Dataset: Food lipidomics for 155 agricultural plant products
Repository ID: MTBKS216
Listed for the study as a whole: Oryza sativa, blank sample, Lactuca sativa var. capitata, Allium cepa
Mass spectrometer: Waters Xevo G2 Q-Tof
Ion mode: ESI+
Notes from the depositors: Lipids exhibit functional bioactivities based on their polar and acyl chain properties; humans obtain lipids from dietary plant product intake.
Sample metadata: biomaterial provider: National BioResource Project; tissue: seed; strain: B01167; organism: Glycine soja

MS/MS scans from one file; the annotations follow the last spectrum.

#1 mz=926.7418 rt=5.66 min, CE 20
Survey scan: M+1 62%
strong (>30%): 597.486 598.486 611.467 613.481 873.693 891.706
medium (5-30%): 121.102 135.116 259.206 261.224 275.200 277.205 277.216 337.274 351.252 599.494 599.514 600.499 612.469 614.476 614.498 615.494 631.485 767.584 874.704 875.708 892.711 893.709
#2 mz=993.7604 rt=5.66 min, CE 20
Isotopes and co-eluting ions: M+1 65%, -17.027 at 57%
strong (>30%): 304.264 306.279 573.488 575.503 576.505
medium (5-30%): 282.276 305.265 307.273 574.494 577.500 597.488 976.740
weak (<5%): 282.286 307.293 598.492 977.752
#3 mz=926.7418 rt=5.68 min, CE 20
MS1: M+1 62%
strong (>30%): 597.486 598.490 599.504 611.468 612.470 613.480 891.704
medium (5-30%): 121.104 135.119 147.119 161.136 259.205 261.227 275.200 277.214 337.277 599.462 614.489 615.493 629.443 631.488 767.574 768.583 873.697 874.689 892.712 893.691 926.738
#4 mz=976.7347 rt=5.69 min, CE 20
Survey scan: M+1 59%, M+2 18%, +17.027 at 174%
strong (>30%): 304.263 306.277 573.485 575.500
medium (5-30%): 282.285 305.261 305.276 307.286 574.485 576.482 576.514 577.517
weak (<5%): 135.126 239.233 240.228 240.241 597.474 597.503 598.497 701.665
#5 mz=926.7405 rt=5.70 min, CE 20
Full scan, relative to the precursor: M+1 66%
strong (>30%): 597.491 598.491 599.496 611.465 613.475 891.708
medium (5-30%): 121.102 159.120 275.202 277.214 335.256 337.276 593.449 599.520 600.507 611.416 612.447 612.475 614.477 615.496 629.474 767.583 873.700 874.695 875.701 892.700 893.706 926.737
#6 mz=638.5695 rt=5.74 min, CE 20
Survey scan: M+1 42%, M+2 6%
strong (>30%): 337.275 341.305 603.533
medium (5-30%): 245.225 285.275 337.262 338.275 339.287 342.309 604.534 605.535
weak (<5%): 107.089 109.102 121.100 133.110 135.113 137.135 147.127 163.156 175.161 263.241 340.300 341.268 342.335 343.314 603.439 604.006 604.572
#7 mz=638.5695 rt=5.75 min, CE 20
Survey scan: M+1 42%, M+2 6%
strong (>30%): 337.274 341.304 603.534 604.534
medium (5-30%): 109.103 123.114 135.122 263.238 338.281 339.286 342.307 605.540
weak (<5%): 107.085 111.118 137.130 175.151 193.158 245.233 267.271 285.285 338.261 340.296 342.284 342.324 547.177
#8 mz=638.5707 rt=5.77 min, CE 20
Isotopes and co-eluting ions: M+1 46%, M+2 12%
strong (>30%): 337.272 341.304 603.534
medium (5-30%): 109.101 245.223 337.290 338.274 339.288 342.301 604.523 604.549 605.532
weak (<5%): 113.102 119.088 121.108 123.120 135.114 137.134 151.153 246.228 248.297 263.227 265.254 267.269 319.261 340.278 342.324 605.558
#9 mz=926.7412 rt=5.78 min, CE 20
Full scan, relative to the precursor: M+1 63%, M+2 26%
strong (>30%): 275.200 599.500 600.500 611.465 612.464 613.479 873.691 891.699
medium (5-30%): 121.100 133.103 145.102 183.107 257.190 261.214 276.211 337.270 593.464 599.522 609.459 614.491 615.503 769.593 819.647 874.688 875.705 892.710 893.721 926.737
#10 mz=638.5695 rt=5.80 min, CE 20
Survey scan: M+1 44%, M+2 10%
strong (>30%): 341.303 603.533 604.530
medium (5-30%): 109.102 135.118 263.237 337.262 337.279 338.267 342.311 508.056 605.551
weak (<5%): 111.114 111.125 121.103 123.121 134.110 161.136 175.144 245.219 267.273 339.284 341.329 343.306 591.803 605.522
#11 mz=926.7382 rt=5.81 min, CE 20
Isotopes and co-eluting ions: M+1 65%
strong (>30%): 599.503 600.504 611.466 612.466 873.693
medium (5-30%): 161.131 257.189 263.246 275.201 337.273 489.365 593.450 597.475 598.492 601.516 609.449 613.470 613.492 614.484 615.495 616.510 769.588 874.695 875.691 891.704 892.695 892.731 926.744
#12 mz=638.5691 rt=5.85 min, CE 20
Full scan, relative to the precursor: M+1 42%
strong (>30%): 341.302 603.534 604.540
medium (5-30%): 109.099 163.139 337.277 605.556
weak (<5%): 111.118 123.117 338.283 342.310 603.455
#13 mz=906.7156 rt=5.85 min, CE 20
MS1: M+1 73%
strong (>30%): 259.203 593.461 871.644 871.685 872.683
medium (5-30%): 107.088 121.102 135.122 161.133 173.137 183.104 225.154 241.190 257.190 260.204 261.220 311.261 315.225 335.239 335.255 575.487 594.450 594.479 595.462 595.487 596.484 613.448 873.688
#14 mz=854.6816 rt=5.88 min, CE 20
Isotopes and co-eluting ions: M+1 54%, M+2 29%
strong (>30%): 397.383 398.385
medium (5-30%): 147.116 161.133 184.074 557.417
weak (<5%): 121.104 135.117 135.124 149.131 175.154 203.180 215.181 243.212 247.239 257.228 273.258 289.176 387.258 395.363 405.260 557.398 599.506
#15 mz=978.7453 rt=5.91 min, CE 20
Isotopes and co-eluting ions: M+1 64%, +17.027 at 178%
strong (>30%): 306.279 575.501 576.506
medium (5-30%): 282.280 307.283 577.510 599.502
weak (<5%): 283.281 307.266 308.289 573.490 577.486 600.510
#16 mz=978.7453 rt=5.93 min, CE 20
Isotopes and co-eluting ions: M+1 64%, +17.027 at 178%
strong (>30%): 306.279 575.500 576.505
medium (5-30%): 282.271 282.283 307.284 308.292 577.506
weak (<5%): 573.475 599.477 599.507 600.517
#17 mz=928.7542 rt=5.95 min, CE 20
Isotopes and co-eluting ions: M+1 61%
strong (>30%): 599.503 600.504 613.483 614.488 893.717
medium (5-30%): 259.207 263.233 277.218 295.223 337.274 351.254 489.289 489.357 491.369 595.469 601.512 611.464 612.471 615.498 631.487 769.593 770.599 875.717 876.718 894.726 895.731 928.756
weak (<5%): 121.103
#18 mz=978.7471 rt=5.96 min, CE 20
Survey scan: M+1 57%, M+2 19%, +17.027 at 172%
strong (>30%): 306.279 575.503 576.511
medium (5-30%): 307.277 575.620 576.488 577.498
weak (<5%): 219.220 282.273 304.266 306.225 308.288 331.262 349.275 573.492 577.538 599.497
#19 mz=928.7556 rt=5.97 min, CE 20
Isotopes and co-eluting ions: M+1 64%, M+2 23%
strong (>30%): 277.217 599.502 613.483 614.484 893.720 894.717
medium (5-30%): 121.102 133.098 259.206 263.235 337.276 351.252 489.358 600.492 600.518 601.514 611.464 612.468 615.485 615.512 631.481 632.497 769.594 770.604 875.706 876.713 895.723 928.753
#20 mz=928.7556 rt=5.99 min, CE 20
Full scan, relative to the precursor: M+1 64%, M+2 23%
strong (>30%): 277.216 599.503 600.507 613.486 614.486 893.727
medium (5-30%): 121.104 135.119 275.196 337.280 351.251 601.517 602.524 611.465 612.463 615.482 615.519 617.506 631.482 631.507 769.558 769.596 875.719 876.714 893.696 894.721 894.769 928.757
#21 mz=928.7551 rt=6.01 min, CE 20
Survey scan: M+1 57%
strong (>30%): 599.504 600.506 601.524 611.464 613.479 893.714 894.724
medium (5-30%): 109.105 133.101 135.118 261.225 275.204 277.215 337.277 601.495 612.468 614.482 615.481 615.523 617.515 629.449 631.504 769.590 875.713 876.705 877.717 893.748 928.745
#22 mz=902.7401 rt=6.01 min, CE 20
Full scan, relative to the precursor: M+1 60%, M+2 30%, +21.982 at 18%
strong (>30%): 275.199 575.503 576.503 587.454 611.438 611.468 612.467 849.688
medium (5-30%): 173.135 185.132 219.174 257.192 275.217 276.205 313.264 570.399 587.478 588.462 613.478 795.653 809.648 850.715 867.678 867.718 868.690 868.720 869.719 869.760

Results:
1 (926.7418): Composition C57H100NO8+; not identified further. Likely class: Glycerolipids.
Peak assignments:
- m/z 121.102 C9H13+
- m/z 259.206 C18H27O+
- m/z 261.224 C18H29O+
- m/z 275.200 C18H27O2+
- m/z 277.216 C18H29O2+
- m/z 337.274 C21H37O3+
- m/z 351.252 C21H35O4+
- m/z 597.486 C39H65O4+
- m/z 599.494 C35H67O7+
- m/z 611.467 C39H63O5+
- m/z 613.481 C39H65O5+
- m/z 614.476 C38H64NO5+
- m/z 614.498 C35H68NO7+
- m/z 767.584 C48H79O7+
- m/z 873.693 C57H93O6+
- m/z 891.706 C57H95O7+
- m/z 892.711 C56H94NO7+
2 (993.7604): Not annotated.
3 (926.7418): Composition C57H100NO8+; not identified further.
Peak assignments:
- m/z 259.205 C18H27O+
- m/z 275.200 C18H27O2+
- m/z 337.277 C21H37O3+
- m/z 597.486 C39H65O4+
- m/z 599.504 C39H67O4+
- m/z 611.468 C39H63O5+
- m/z 613.480 C39H65O5+
- m/z 629.443 C38H61O7+
- m/z 768.583 C47H78NO7+
- m/z 873.697 C57H93O6+
- m/z 874.689 C56H92NO6+
- m/z 891.704 C57H95O7+
- m/z 892.712 C56H94NO7+
- m/z 926.738 C57H100NO8+ precursor
4 (976.7347): No annotation.
5 (926.7405): Composition C57H100NO8+; not identified further. Likely class: Glycerolipids.
Peak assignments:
- m/z 121.102 C9H13+
- m/z 275.202 C18H27O2+
- m/z 337.276 C21H37O3+
- m/z 597.491 C39H65O4+
- m/z 598.491 C38H64NO4+
- m/z 599.496 C35H67O7+
- m/z 600.507 C38H66NO4+
- m/z 611.465 C39H63O5+
- m/z 612.447 C34H62NO8+
- m/z 613.475 C35H65O8+
- m/z 615.496 C39H67O5+
- m/z 767.583 C48H79O7+
- m/z 873.700 C57H93O6+
- m/z 874.695 C56H92NO6+
- m/z 891.708 C57H95O7+
- m/z 892.700 C56H94NO7+
6 (638.5695): Composition C39H76NO5+; not identified further.
Peak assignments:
- m/z 337.275 C21H37O3+
- m/z 340.300 C24H38N+
- m/z 341.305 C21H41O3+
- m/z 603.533 C39H71O4+
7 (638.5695): Composition C39H76NO5+; not identified further. Likely class: Glycerolipids.
Peak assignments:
- m/z 263.238 C18H31O+
- m/z 337.274 C21H37O3+
- m/z 341.304 C21H41O3+
- m/z 603.534 C39H71O4+
- m/z 604.534 C38H70NO4+
8 (638.5707): Lipid: DG 18:0_18:2 (C39H72O5, [M+NH4]+). Chain lengths come from the fragments; sn-positions and double-bond positions are open.
Peak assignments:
- m/z 109.101 C8H13+
- m/z 267.269 C18H35O+
- m/z 337.290 C25H37+
- m/z 339.288 C21H39O3+
- m/z 341.304 C21H41O3+
- m/z 342.301 C20H40NO3+
- m/z 603.534 C39H71O4+
9 (926.7412): Composition C57H100NO8+; not identified further. Likely class: Glycerolipids.
Peak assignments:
- m/z 133.103 C10H13+
- m/z 145.102 C11H13+
- m/z 257.190 C18H25O+
- m/z 275.200 C18H27O2+
- m/z 593.464 C39H61O4+
- m/z 600.500 C38H66NO4+
- m/z 609.459 C39H61O5+
- m/z 611.465 C39H63O5+
- m/z 612.464 C38H62NO5+
- m/z 615.503 C39H67O5+
- m/z 892.710 C56H94NO7+
10 (638.5695): Composition C39H76NO5+; not identified further.
Peak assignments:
- m/z 109.102 C8H13+
- m/z 135.118 C10H15+
- m/z 263.237 C18H31O+
- m/z 603.533 C39H71O4+
- m/z 604.530 C38H70NO4+
11 (926.7382): Composition C57H100NO8+; not identified further. Likely class: Glycerolipids.
Peak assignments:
- m/z 257.189 C18H25O+
- m/z 275.201 C18H27O2+
- m/z 337.273 C21H37O3+
- m/z 597.475 C35H65O7+
- m/z 599.503 C39H67O4+
- m/z 609.449 C39H61O5+
- m/z 611.466 C39H63O5+
- m/z 612.466 C38H62NO5+
- m/z 614.484 C38H64NO5+
- m/z 873.693 C57H93O6+
- m/z 874.695 C56H92NO6+
- m/z 891.704 C57H95O7+
- m/z 926.744 C57H100NO8+ precursor
12 (638.5691): Likely formula C39H72O5 ([M+NH4]+, ion C39H76NO5+). Likely class: Glycerolipids.
Peak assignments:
- m/z 123.117 C9H15+
- m/z 337.277 C21H37O3+
- m/z 603.534 C39H71O4+
13 (906.7156): Best ion formula, uncertain: C57H96NO7+.
Peak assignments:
- m/z 121.102 C9H13+
- m/z 161.133 C12H17+
- m/z 257.190 C18H25O+
- m/z 261.220 C18H29O+
- m/z 311.261 C19H35O3+
- m/z 335.239 C24H31O+
- m/z 593.461 C39H61O4+
- m/z 594.479 C35H64NO6+
- m/z 595.462 C35H63O7+
- m/z 613.448 C38H61O6+
- m/z 871.685 C57H91O6+
- m/z 872.683 C56H90NO6+
14 (854.6816): Likely formula C53H88O7 ([M+NH4]+, ion C53H92NO7+). Likely class: Steroids and steroid derivatives.
Peak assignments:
- m/z 135.117 C10H15+
- m/z 161.133 C12H17+
- m/z 243.212 C18H27+
- m/z 397.383 C29H49+
Ranked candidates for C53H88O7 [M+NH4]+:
- CCCCCC=CCC=CCC=CCCCCC(=O)OCC1OC(OC2CCC3(C)C(=CCC4C3CCC3(C)C(C(C)CCC(CC)C(C)C)CCC43)C2)C(O)C(O)C1O (in silico), p=0.15
- none of these, p=0.85
15 (978.7453): Likely formula C57H104NO9P ([M+H]+, ion C57H105NO9P+). Likely class: Glycerophospholipids.
Peak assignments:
- m/z 282.280 C18H36NO+
- m/z 306.279 C20H36NO+
- m/z 307.266 C20H35O2+
- m/z 600.510 C35H71NO4P+
Ranked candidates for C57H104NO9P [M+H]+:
- CCCCCC=CCC=CCCCCCCCC(=O)NCCOP(=O)(O)OCC(COC(=O)CCCCCCCCCCCCCCC)OC(=O)CCCCCCCC=CCC=CCCCCC, p=0.45
- CCCCCC=CCC=CCCCCCCCC(=O)NCCOP(=O)(O)OCC(COC(=O)CCCCCCCC=CCC=CCCCCC)OC(=O)CCCCCCCCCCCCCCC, p=0.25
- none of these, p=0.30
16 (978.7453): Likely formula C57H104NO9P ([M+H]+, ion C57H105NO9P+). Likely class: Glycerophospholipids.
Peak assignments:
- m/z 306.279 C20H36NO+
Ranked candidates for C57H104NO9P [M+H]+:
- CCCCCC=CCC=CCCCCCCCC(=O)NCCOP(=O)(O)OCC(COC(=O)CCCCCCCCCCCCCCC)OC(=O)CCCCCCCC=CCC=CCCCCC, p=0.45
- CCCCCC=CCC=CCCCCCCCC(=O)NCCOP(=O)(O)OCC(COC(=O)CCCCCCCC=CCC=CCCCCC)OC(=O)CCCCCCCCCCCCCCC, p=0.25
- none of these, p=0.30
17 (928.7542): Composition C57H102NO8+; not identified further.
Peak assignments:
- m/z 259.207 C18H27O+
- m/z 277.218 C18H29O2+
- m/z 337.274 C21H37O3+
- m/z 351.254 C21H35O4+
- m/z 489.289 C28H41O7+
- m/z 491.369 C37H47+
- m/z 599.503 C39H67O4+
- m/z 613.483 C39H65O5+
- m/z 615.498 C39H67O5+
- m/z 875.717 C57H95O6+
- m/z 876.718 C56H94NO6+
- m/z 894.726 C56H96NO7+
- m/z 928.756 C57H102NO8+ precursor
18 (978.7471): Likely formula C57H104NO9P ([M+H]+, ion C57H105NO9P+).
Peak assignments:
- m/z 306.279 C20H36NO+
- m/z 331.262 C22H35O2+
- m/z 575.620 C40H79O+
- m/z 576.511 C33H71NO4P+
Ranked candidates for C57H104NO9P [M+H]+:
- CCCCCC=CCC=CCCCCCCCC(=O)NCCOP(=O)(O)OCC(COC(=O)CCCCCCCCCCCCCCC)OC(=O)CCCCCCCC=CCC=CCCCCC, p=0.45
- CCCCCC=CCC=CCCCCCCCC(=O)NCCOP(=O)(O)OCC(COC(=O)CCCCCCCC=CCC=CCCCCC)OC(=O)CCCCCCCCCCCCCCC, p=0.25
- none of these, p=0.30
19 (928.7556): Composition C57H102NO8+; not identified further.
Peak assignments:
- m/z 121.102 C9H13+
- m/z 259.206 C18H27O+
- m/z 277.217 C18H29O2+
- m/z 337.276 C21H37O3+
- m/z 351.252 C21H35O4+
- m/z 599.502 C39H67O4+
- m/z 600.518 C35H70NO6+
- m/z 612.468 C38H62NO5+
- m/z 613.483 C39H65O5+
- m/z 876.713 C56H94NO6+
- m/z 893.720 C57H97O7+
- m/z 894.717 C56H96NO7+
20 (928.7556): Composition C57H102NO8+; not identified further.
Peak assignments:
- m/z 277.216 C18H29O2+
- m/z 599.503 C39H67O4+
- m/z 601.517 C39H69O4+
- m/z 611.465 C39H63O5+
- m/z 612.463 C38H62NO5+
- m/z 613.486 C39H65O5+
- m/z 614.486 C38H64NO5+
- m/z 615.482 C35H67O8+
- m/z 615.519 C36H71O7+
- m/z 617.506 C35H69O8+
- m/z 769.596 C48H81O7+
- m/z 875.719 C57H95O6+
- m/z 876.714 C56H94NO6+
- m/z 893.727 C57H97O7+
- m/z 894.721 C56H96NO7+
- m/z 928.757 C57H102NO8+ precursor
21 (928.7551): Composition C57H102NO8+; not identified further.
Peak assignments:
- m/z 133.101 C10H13+
- m/z 135.118 C10H15+
- m/z 261.225 C18H29O+
- m/z 275.204 C18H27O2+
- m/z 599.504 C39H67O4+
- m/z 601.524 C39H69O4+
- m/z 612.468 C38H62NO5+
- m/z 615.523 C36H71O7+
- m/z 617.515 C39H69O5+
- m/z 629.449 C38H61O7+
- m/z 875.713 C57H95O6+
- m/z 876.705 C56H94NO6+
- m/z 894.724 C56H96NO7+
22 (902.7401): Composition C55H100NO8+; not identified further. Likely class: Glycerolipids.
Peak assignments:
- m/z 185.132 C14H17+
- m/z 219.174 C15H23O+
- m/z 257.192 C18H25O+
- m/z 570.399 C31H56NO8+
- m/z 575.503 C37H67O4+
- m/z 576.503 C36H66NO4+
- m/z 587.454 C33H63O8+
- m/z 850.715 C51H96NO8+
- m/z 867.718 C55H95O7+
